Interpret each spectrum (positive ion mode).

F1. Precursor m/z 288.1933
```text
ion 43.0600: 20
ion 57.0696: 80 (C4H9+)
ion 58.0736: 32
ion 59.0764: 8
ion 71.0854: 25 (C5H11+)
ion 83.0849: 20 (C6H11+)
ion 85.1010: 9 (C6H13+)
ion 86.1040: 45
ion 270.3053: 28
ion 288.1933: 999 (C16H27NNaO2+ (precursor))
```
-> The ion is C16H27NNaO2+. This ion alone may not settle the call. (p = 0.95). Retention time: 5.2 min.

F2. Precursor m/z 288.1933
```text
ion 43.0536: 348 (C3H7+)
ion 44.0567: 127
ion 57.0697: 999 (C4H9+)
ion 58.0733: 317
ion 71.0846: 156 (C5H11+)
ion 72.0890: 332
ion 85.1004: 276 (C6H13+)
ion 86.1045: 63
ion 273.1701: 412 (C15H24NNaO2+•)
ion 288.1926: 908 (C16H27NNaO2+ (precursor))
```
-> The ion is C16H27NNaO2+. This ion alone may not settle the call. (p = 0.92). Retention time: 5.3 min.

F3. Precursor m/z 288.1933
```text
ion 41.0384: 304 (C3H5+)
ion 42.0428: 34
ion 43.0535: 999 (C3H7+)
ion 44.0569: 456
ion 57.0696: 676 (C4H9+)
ion 58.0722: 329
ion 59.0791: 56
ion 71.0856: 73 (C5H11+)
ion 93.0705: 55 (C7H9+)
```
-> The ion is C16H27NNaO2+. This ion alone may not settle the call. (p = 0.91). Retention time: 5.3 min.

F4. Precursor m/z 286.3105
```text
ion 41.0383: 28
ion 43.0536: 346 (C3H7+)
ion 55.0539: 24
ion 57.0697: 999 (C4H9+)
ion 69.0697: 41 (C5H9+)
ion 71.0854: 492 (C5H11+)
ion 83.0846: 21
ion 85.1006: 253 (C6H13+)
ion 286.3103: 168 (C18H40NO+ (precursor))
```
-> The ion is C18H40NO+. (p = 1.00). Retention time: 5.3 min.

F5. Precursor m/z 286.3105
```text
ion 41.0384: 223 (C3H5+)
ion 43.0536: 999 (C3H7+)
ion 55.0538: 28
ion 57.0697: 824 (C4H9+)
ion 71.0851: 68 (C5H11+)
ion 85.1004: 11
```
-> The ion is C18H40NO+. (p = 0.93). Retention time: 5.3 min.

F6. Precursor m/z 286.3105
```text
ion 41.0383: 242 (C3H5+)
ion 43.0536: 999 (C3H7+)
ion 55.0538: 37
ion 57.0697: 819 (C4H9+)
ion 69.0697: 13
ion 71.0856: 88 (C5H11+)
ion 85.1004: 10
```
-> The ion is C18H40NO+. (p = 0.93). Retention time: 5.3 min.

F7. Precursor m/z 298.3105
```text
ion 41.0383: 320 (C3H5+)
ion 43.0170: 83 (C2H3O+)
ion 43.0535: 999 (C3H7+)
ion 44.0491: 393 (C2H6N+)
ion 55.0538: 276 (C4H7+)
ion 57.0696: 697 (C4H9+)
ion 69.0698: 454 (C5H9+)
ion 128.1438: 260 (C8H18N+)
ion 142.1583: 84 (C9H20N+)
ion 240.2686: 264 (C16H34N+ (C3H6O lost))
```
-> Likely formula C19H39NO ([M+H]+, ion C19H40NO+). (p = 0.94). Retention time: 5.3 min.

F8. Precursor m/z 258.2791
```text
ion 43.0537: 357 (C3H7+)
ion 44.0568: 99
ion 57.0697: 999 (C4H9+)
ion 69.0696: 44 (C5H9+)
ion 71.0854: 546 (C5H11+)
ion 85.1003: 264 (C6H13+)
ion 128.0190: 37
ion 181.9865: 55
ion 240.2696: 58 (C16H34N+ (H2O lost))
ion 258.2759: 71 (C16H36NO+ (precursor))
```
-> Tentative composition C16H36NO+. (p = 0.83). Retention time: 5.3 min.

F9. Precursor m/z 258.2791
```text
ion 41.0383: 104 (C3H5+)
ion 43.0533: 999 (C3H7+)
ion 55.0537: 27
ion 57.0696: 466 (C4H9+)
ion 71.0861: 42 (C5H11+)
ion 152.9520: 19
```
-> The ion is C16H36NO+. (p = 0.96). Retention time: 5.3 min.

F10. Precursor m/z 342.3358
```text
ion 266.2838: 999 (C18H36N+ (C3H8O2 lost))
ion 267.2884: 36
ion 282.3148: 74 (C19H40N+ (C2H4O2 lost))
ion 284.2941: 364 (C18H38NO+ (C3H6O lost))
ion 285.2955: 21
ion 301.3279: 36
ion 324.3265: 342 (C21H42NO+ (H2O lost))
ion 342.3353: 88 (C21H44NO2+ (precursor))
```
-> Likely formula C21H43NO2 ([M+H]+, ion C21H44NO2+). (p = 0.96). Retention time: 5.3 min.

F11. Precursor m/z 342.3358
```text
ion 44.0498: 76 (C2H6N+)
ion 46.0282: 49 (CH4NO+)
ion 56.0488: 61 (C3H6N+)
ion 57.0692: 81 (C4H9+)
ion 70.0641: 35
ion 95.0852: 77 (C7H11+)
ion 266.2840: 999 (C18H36N+ (C3H8O2 lost))
ion 282.3148: 123 (C19H40N+ (C2H4O2 lost))
ion 284.2937: 330 (C18H38NO+ (C3H6O lost))
ion 324.3277: 47 (C21H42NO+ (H2O lost))
```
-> Likely formula C21H43NO2 ([M+H]+, ion C21H44NO2+). (p = 0.95). Retention time: 5.3 min.

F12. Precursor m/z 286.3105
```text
ion 41.0384: 29
ion 43.0535: 412 (C3H7+)
ion 55.0539: 31
ion 57.0697: 999 (C4H9+)
ion 69.0698: 28
ion 71.0855: 539 (C5H11+)
ion 83.0846: 21
ion 85.1007: 276 (C6H13+)
ion 97.1009: 16
ion 286.3109: 217 (C18H40NO+ (precursor))
```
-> The ion is C18H40NO+. (p = 1.00). Retention time: 5.3 min.

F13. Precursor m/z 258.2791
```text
ion 43.0531: 26 (C3H7+)
ion 55.0537: 13 (C4H7+)
ion 57.0695: 181 (C4H9+)
ion 60.0446: 10 (C2H6NO+)
ion 71.0855: 126 (C5H11+)
ion 85.1004: 74 (C6H13+)
ion 97.1003: 18 (C7H13+)
ion 142.1580: 19 (C9H20N+)
ion 240.2726: 10
ion 258.2797: 999 (C16H36NO+ (precursor))
```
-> Likely formula C16H35NO ([M+H]+, ion C16H36NO+). (p = 0.97). Retention time: 5.3 min.

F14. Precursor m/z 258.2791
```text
ion 41.0382: 43 (C3H5+)
ion 43.0536: 552 (C3H7+)
ion 55.0537: 30
ion 57.0695: 999 (C4H9+)
ion 71.0854: 309 (C5H11+)
ion 85.1007: 298 (C6H13+)
ion 97.1009: 33
ion 181.9900: 38
ion 240.2633: 35
ion 258.2771: 49 (C16H36NO+ (precursor))
```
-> The ion is C16H36NO+. (p = 0.99). Retention time: 5.3 min.

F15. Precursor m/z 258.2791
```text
ion 41.0381: 463 (C3H5+)
ion 43.0533: 999 (C3H7+)
ion 55.0537: 190 (C4H7+)
ion 57.0698: 138 (C4H9+)
ion 71.0863: 18
ion 120.9552: 37
```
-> The ion is C16H36NO+. (p = 0.96). Retention time: 5.3 min.

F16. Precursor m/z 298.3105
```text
ion 41.0385: 404 (C3H5+)
ion 43.0533: 999 (C3H7+)
ion 44.0495: 320 (C2H6N+)
ion 55.0538: 440 (C4H7+)
ion 57.0696: 333 (C4H9+)
ion 69.0699: 532 (C5H9+)
ion 71.0857: 227 (C5H11+)
ion 81.0693: 85 (C6H9+)
ion 128.1427: 182 (C8H18N+)
ion 240.2690: 147 (C16H34N+ (C3H6O lost))
```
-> Likely formula C19H39NO ([M+H]+, ion C19H40NO+). (p = 0.94). Retention time: 5.3 min.

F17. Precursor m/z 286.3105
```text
ion 41.0380: 16
ion 43.0536: 370 (C3H7+)
ion 55.0539: 29
ion 57.0699: 999 (C4H9+)
ion 69.0698: 27
ion 71.0856: 528 (C5H11+)
ion 83.0847: 16
ion 85.1007: 258 (C6H13+)
ion 286.3111: 180 (C18H40NO+ (precursor))
```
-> The ion is C18H40NO+. (p = 1.00). Retention time: 5.3 min.

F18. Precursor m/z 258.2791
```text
ion 41.0386: 290 (C3H5+)
ion 43.0536: 999 (C3H7+)
ion 55.0538: 83 (C4H7+)
ion 57.0697: 813 (C4H9+)
ion 82.0135: 39
ion 132.9700: 53
ion 156.9552: 39
```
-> The ion is C16H36NO+. (p = 0.96). Retention time: 5.3 min.

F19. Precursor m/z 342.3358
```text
ion 43.0531: 16
ion 56.0500: 13
ion 266.2841: 999 (C18H36N+ (C3H8O2 lost))
ion 267.2879: 21
ion 282.3146: 40 (C19H40N+ (C2H4O2 lost))
ion 284.2946: 325 (C18H38NO+ (C3H6O lost))
ion 285.2953: 14
ion 301.3287: 16
ion 324.3264: 185 (C21H42NO+ (H2O lost))
ion 342.3353: 99 (C21H44NO2+ (precursor))
```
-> Likely formula C21H43NO2 ([M+H]+, ion C21H44NO2+). (p = 0.96). Retention time: 5.4 min.

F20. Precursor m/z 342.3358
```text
ion 57.0695: 30
ion 58.0634: 35
ion 70.0646: 36
ion 81.0682: 42
ion 83.0854: 96 (C6H11+)
ion 84.0807: 34
ion 266.2840: 999 (C18H36N+ (C3H8O2 lost))
ion 282.3154: 227 (C19H40N+ (C2H4O2 lost))
ion 284.2944: 336 (C18H38NO+ (C3H6O lost))
ion 324.3274: 34
```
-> Likely formula C21H43NO2 ([M+H]+, ion C21H44NO2+). (p = 0.95). Retention time: 5.4 min.

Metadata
Organism: Phaeobacter piscinae
Instrument: 6540 Q-TOF LC/MS
Preparation in this study: Cultures grown stagnant in IOCG medium at 25 C in 6-well plates, extracted, analysed by LC-MS/MS on an Agilent 6540 Q-TOF; five biological replicates per group.
Genotype: tdaB deletion mutant
Time: 72 h
Strain: S26
Genome: PRJNA266107
Data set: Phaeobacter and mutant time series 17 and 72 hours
